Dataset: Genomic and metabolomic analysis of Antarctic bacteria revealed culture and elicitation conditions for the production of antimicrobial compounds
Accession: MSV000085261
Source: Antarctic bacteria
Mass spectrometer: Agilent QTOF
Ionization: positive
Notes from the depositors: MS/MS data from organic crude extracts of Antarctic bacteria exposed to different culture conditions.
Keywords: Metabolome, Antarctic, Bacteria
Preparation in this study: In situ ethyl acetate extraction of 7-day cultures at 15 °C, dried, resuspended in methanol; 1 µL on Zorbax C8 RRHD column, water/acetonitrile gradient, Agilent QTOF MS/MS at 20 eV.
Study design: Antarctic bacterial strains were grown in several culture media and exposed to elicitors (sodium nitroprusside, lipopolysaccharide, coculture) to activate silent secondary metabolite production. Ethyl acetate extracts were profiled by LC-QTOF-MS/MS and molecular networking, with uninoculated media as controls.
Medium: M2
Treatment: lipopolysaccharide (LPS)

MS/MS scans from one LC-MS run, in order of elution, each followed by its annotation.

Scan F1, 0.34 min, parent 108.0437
strong (>30%): 51.024 [C4H3+ (C2H3NO lost)] 53.997 [C2NO+ (C4H6 lost)]
medium (5-30%): 50.014 53.038 [C4H5+ (C2HNO lost)] 54.035 [C3H4N+ (C3H2O lost)] 55.934 68.008 80.047
weak (<5%): 62.010 67.028
Which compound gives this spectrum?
Composition C6H6NO+; not identified further.

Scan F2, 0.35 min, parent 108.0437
strong (>30%): 50.015 51.024 [C4H3+ (C2H3NO lost)] 52.019 [C3H2N+ (C3H4O lost)] 53.997 [C2NO+ (C4H6 lost)] 67.039
medium (5-30%): 53.037 [C4H5+ (C2HNO lost)] 54.045 55.936 62.013 64.015 65.036 74.006 75.008 78.034 [C5H4N+ (CH2O lost)] 80.050 [C5H6N+ (CO lost)]
Which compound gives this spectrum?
C6H6NO+; most likely C6H5NO as [M+H]+. No structure assigned.
Chance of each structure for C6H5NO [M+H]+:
  5-methylidenepyridin-2-one, C=C1C=CC(=O)N=C1: 6%
  3-methylidenepyridin-2-one, C=C1C=CC=NC1=O: 5%
  none of these: 89%

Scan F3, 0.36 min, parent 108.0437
strong (>30%): 50.014 53.037 [C4H5+ (C2HNO lost)] 53.997 [C2NO+ (C4H6 lost)] 80.049 [C5H6N+ (CO lost)]
medium (5-30%): 51.023 [C4H3+ (C2H3NO lost)] 52.017 53.000 [C3HO+ (C3H5N lost)] 55.933 63.022 [C5H3+ (CH3NO lost)] 74.000 75.015 76.018 78.027
weak (<5%): 55.018 [C3H3O+ (C3H3N lost)]
What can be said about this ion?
Composition C6H6NO+; not identified further.

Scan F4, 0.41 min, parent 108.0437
strong (>30%): 50.014 51.023 [C4H3+ (C2H3NO lost)] 52.018 [C3H2N+ (C3H4O lost)] 53.998 [C2NO+ (C4H6 lost)] 55.934
medium (5-30%): 53.047 53.940 54.039 54.999 61.010 66.038 67.017 [C4H3O+ (C2H3N lost)] 67.043 68.013 [C3H2NO+ (C3H4 lost)] 80.046
weak (<5%): 53.032
Annotation?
C6H6NO+; most likely C6H5NO as [M+H]+. No structure assigned.

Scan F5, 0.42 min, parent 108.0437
strong (>30%): 50.014 51.021 [C4H3+ (C2H3NO lost)] 53.038 [C4H5+ (C2HNO lost)] 53.938 53.998 [C2NO+ (C4H6 lost)] 55.933 63.025 67.019 [C4H3O+ (C2H3N lost)]
medium (5-30%): 55.019 [C3H3O+ (C3H3N lost)] 61.008 78.030 80.047 81.935
What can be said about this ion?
Ion formula probably C6H6NO+.

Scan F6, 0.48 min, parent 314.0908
strong (>30%): 92.024 [C4H2N3+] 119.035 136.060
medium (5-30%): 55.018 [C3H3O+] 65.014 [C3HN2+] 69.033 [C4H5O+] 81.028 86.986 94.040 [C4H4N3+] 97.026 109.050 120.037 137.060 [C8H9O2+]
weak (<5%): 55.032 61.012 67.020 67.029 [C3H3N2+] 82.038 85.013 103.018 108.045 [C6H6NO+] 121.047
Identity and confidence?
C11H16N5O4S+; most likely C11H15N5O4S as [M+H]+. No structure assigned.
Chance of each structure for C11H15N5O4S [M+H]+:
  5'-Deoxy-5'-(methylsulfinyl)adenosine, C[S+]([O-])CC1OC(n2cnc3c(N)ncnc32)C(O)C1O: 21%
  none of these: 79%

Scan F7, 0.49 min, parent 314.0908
strong (>30%): 119.034
medium (5-30%): 54.034 [C3H4N+] 55.028 [C2H3N2+] 67.030 [C3H3N2+] 69.032 79.026 92.026 94.040 [C4H4N3+] 97.029 [C5H5O2+] 109.050 120.036 136.060 [C4H10NO4+] 137.061 148.055
weak (<5%): 51.023 81.032 82.039 [C3H4N3+] 103.016 105.030 108.042 111.096 265.911
What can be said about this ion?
C11H16N5O4S+; most likely C11H15N5O4S as [M+H]+. No structure assigned.
Chance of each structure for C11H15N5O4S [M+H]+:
  5'-Deoxy-5'-(methylsulfinyl)adenosine, C[S+]([O-])CC1OC(n2cnc3c(N)ncnc32)C(O)C1O: 21%
  none of these: 79%

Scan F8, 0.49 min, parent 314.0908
strong (>30%): 119.034 136.059
medium (5-30%): 55.028 [C2H3N2+] 61.011 [C2H5S+] 67.028 [C3H3N2+] 69.033 [C4H5O+] 92.024 [C4H2N3+] 97.027 [C5H5O2+] 148.058 190.960
weak (<5%): 54.023 82.039 [C3H4N3+] 83.951 94.042 109.047 124.964 156.036
Best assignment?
C11H16N5O4S+; most likely C11H15N5O4S as [M+H]+. No structure assigned.
Chance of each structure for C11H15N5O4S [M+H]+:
  5'-Deoxy-5'-(methylsulfinyl)adenosine, C[S+]([O-])CC1OC(n2cnc3c(N)ncnc32)C(O)C1O: 21%
  none of these: 79%

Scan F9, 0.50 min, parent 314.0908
strong (>30%): 119.035 136.059 [C4H10NO4+]
medium (5-30%): 54.039 55.017 [C3H3O+] 55.027 56.944 58.993 61.009 [C2H5S+] 65.013 [C3HN2+] 67.029 [C3H3N2+] 68.023 69.034 [C4H5O+] 92.028 94.039 [C4H4N3+] 97.028 [C5H5O2+] 108.041 109.054 120.011 [C3H6NO2S+] 120.036 137.071 [C7H9N2O+] 148.057
weak (<5%): 65.965
Which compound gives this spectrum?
C11H16N5O4S+; most likely C11H15N5O4S as [M+H]+. No structure assigned.
Chance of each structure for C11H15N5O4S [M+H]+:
  5'-Deoxy-5'-(methylsulfinyl)adenosine, C[S+]([O-])CC1OC(n2cnc3c(N)ncnc32)C(O)C1O: 21%
  none of these: 79%

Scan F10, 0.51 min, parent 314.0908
strong (>30%): 119.035
medium (5-30%): 65.011 67.031 69.032 [C4H5O+] 82.038 92.025 [C4H2N3+] 94.038 [C4H4N3+] 108.042 109.047 136.063
weak (<5%): 55.018 55.030 58.995 [C2H3S+] 64.932 81.030 86.061 113.897 120.039 135.065 137.062 150.957 168.048 [C8H10NOS+]
What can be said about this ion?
C11H16N5O4S+; most likely C11H15N5O4S as [M+H]+. No structure assigned.
Chance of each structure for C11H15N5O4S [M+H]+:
  5'-Deoxy-5'-(methylsulfinyl)adenosine, C[S+]([O-])CC1OC(n2cnc3c(N)ncnc32)C(O)C1O: 21%
  none of these: 79%

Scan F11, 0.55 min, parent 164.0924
strong (>30%): 66.020 67.029 [C3H3N2+ (C4H7N3 lost)]
medium (5-30%): 52.019 [C3H2N+] 53.012 [C2HN2+] 54.020 54.032 [C3H4N+] 56.035 56.940 65.014 [C3HN2+ (C4H9N3 lost)] 67.018 68.035 77.010 79.997 80.041 92.022 94.039 [C4H4N3+ (C3H6N2 lost)] 104.046 106.053 108.038 121.048
weak (<5%): 69.041 79.029 [C4H3N2+ (C3H7N3 lost)]
What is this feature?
C7H10N5+; most likely C7H9N5 as [M+H]+. No structure assigned.
Chance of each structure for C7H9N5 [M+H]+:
  6-dimethylaminopurine, CN(C)c1ncnc2nc[nH]c12: 43%
  N,N-dimethylpurin-4-amine, CN(C)C12N=CN=CC1=NC=N2: 5%
  none of these: 52%

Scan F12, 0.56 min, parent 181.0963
strong (>30%): 68.051 70.065 [C4H8N+]
medium (5-30%): 51.025 53.038 [C4H5+] 56.963
weak (<5%): 71.062
Annotation?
Composition C9H13N2O2+; not identified further.
